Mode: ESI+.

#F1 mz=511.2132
# high
126.055 [C6H8NO2+], 138.055 [C7H8NO2+], 204.087 [C8H14NO5+]
# mid
84.045 [C4H6NO+], 96.045 [C5H6NO+], 98.061 [C5H8NO+], 144.066 [C6H10NO3+], 168.066 [C8H10NO3+], 186.076 [C8H12NO4+]
Assignment: Ion formula C20H35N2O13+; adduct and structure open. Likely class: Organooxygen compounds. (p = 1.00). tR 227 s.

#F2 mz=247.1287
# high
70.066 [C4H8N+], 86.097 [C5H12N+], 88.040 [C3H6NO2+], 112.076 [C6H10NO+], 114.055 [C5H8NO2+], 116.071 [C5H10NO2+], 132.102 [C6H14NO2+], 134.081 [C5H12NO3+], 141.102 [C7H13N2O+], 144.066 [C6H10NO3+], 166.086 [C9H12NO2+ loss of CH7NO3], 187.108 [C8H15N2O3+ loss of C2H4O2], 201.123 [C9H17N2O3+ loss of CH2O2]
# mid
72.082 [C4H10N+], 84.045 [C4H6NO+], 104.053, 115.087 [C5H11N2O+], 156.102 [C8H14NO2+ loss of C2H5NO3], 183.113 [C9H15N2O2+ loss of CH2O2 + H2O], 212.092 [C10H14NO4+ loss of H2O + NH3], 229.118 [C10H17N2O4+ loss of H2O], 247.130 [C10H19N2O5+ precursor]
Assignment: Likely formula C10H18N2O5 ([M+H]+, ion C10H19N2O5+). Likely class: Carboxylic acids and derivatives. (p = 1.00). tR 230 s.
Candidates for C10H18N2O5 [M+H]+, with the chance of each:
- Asp-Ile, CCC(C)C(NC(=O)C(N)CC(=O)O)C(=O)O 0.19
- aspartylleucine, CC(C)CC(NC(=O)C(N)CC(=O)O)C(=O)O 0.19
- not listed 0.62

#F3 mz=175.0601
# high
73.029 [C3H5O2+], 87.045 [C4H7O2+ loss of C3H4O3], 115.039 [C5H7O3+ loss of C2H4O2]
# mid
71.013 [C3H3O2+], 71.050 [C4H7O+], 83.013 [C4H3O2+ loss of C3H8O3], 85.029 [C4H5O2+ loss of C3H6O3], 97.029 [C5H5O2+ loss of C2H6O3], 99.045 [C5H7O2+ loss of C2H4O3], 101.024 [C4H5O3+ loss of C3H6O2], 101.060 [C5H9O2+ loss of C2H2O3], 103.023, 103.039 [C4H7O3+ loss of C3H4O2], 112.028, 113.024 [C5H5O3+ loss of C2H6O2], 119.018, 125.024 [C6H5O3+ loss of CH6O2], 143.034 [C6H7O4+ loss of CH4O], 157.050 [C7H9O4+ loss of H2O], 158.997, 175.060 [C7H11O5+ precursor]
# low
111.044 [C6H7O2+ loss of CH2O2 + H2O]
Assignment: Ion formula C7H11O5+; adduct and structure open. (p = 1.00). tR 231 s.

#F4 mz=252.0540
# high
86.061 [C4H8NO+], 163.006 [C5H7O4S+ loss of C3H7NO2]
# mid
102.985 [C3H3O2S+], 135.011 [C4H7O3S+], 156.011 [C6H6NO2S+ loss of C2H8O4], 174.022 [C6H8NO3S+ loss of C2H6O3], 184.006 [C7H6NO3S+ loss of CH8O3], 188.092 [C8H14NO4+ loss of O2S], 202.017 [C7H8NO4S+ loss of CH6O2]
# low
117.001 [C4H5O2S+], 128.071 [C6H10NO2+], 132.012 [C4H6NO2S+], 252.053 [C8H14NO6S+ precursor]
Assignment: Likely formula C8H13NO6S ([M+H]+, ion C8H14NO6S+). (p = 0.84). tR 226 s.

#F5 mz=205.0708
# high
81.034 [C5H5O+], 83.050 [C5H7O+], 85.029 [C4H5O2+], 87.045 [C4H7O2+], 99.045 [C5H7O2+], 117.055 [C5H9O3+ loss of C3H4O3], 127.039 [C6H7O3+ loss of C2H6O3], 145.050 [C6H9O4+ loss of C2H4O2], 149.023
# mid
71.050 [C4H7O+], 95.013 [C5H3O2+], 113.024 [C5H5O3+ loss of C3H8O3], 135.011, 135.044, 139.059, 141.055 [C7H9O3+ loss of CH2O2 + H2O], 155.034 [C7H7O4+ loss of CH6O2], 158.996, 162.079, 163.039, 177.007, 205.071 [C8H13O6+ precursor]
Assignment: Ion formula C8H13O6+; adduct and structure open. (p = 1.00). tR 221 s.

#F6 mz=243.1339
# high
84.045 [C4H6NO+], 86.097 [C5H12N+], 132.102 [C6H14NO2+], 197.129 [C10H17N2O2+ loss of CH2O2]
# mid
129.066 [C5H9N2O2+], 141.066, 243.134 [C11H19N2O4+ precursor]
Assignment: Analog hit: Pyroglutamylvaline | CC(C)C(NC(=O)C1CCC(=O)N1)C(=O)O | [M+H]+ | delta +14.0157 | +CH2. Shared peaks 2, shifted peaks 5. Formula C11H18N2O4, [M+H]+. Likely change: one more CH2 (methylated form or homolog). The link is tentative. tR 233 s.

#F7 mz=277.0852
# high
84.045 [C4H6NO+], 130.050 [C5H8NO3+], 139.073, 167.082 [C8H11N2O2+], 195.077 [C9H11N2O3+ loss of CH6O2S], 213.087 [C9H13N2O4+ loss of CH4OS]
# mid
74.024 [C2H4NO2+], 102.055 [C4H8NO2+], 127.073, 151.073, 166.053 [C5H12NO3S+], 259.075 [C10H15N2O4S+ loss of H2O], 277.088 [C10H17N2O5S+ precursor]
Assignment: Ion formula C10H17N2O5S+; adduct and structure open. (p = 1.00). tR 217 s.

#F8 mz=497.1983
# high
126.055 [C6H8NO2+], 138.055 [C7H8NO2+], 204.087 [C8H14NO5+ HexNAc oxonium]
# mid
84.045 [C4H6NO+], 96.045, 144.066 [C6H10NO3+], 168.066 [C8H10NO3+], 186.076 [C8H12NO4+]
# low
98.060 [C5H8NO+]
Assignment: [M+H]+ of (NAG)(NAM)-None (C19H32N2O13); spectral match. CC(=O)NC1C(OC2C(CO)OC(O)C(NC(C)=O)C2OC(C)C(=O)O)OC(CO)C(O)C1O. Compound class: Organic oxygen compounds / Organooxygen compounds. tR 215 s.

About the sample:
Species named by the depositors: Streptomyces
Acquired on: Q Exactive
This injection: extract: methanol; genotype: wild type
Study: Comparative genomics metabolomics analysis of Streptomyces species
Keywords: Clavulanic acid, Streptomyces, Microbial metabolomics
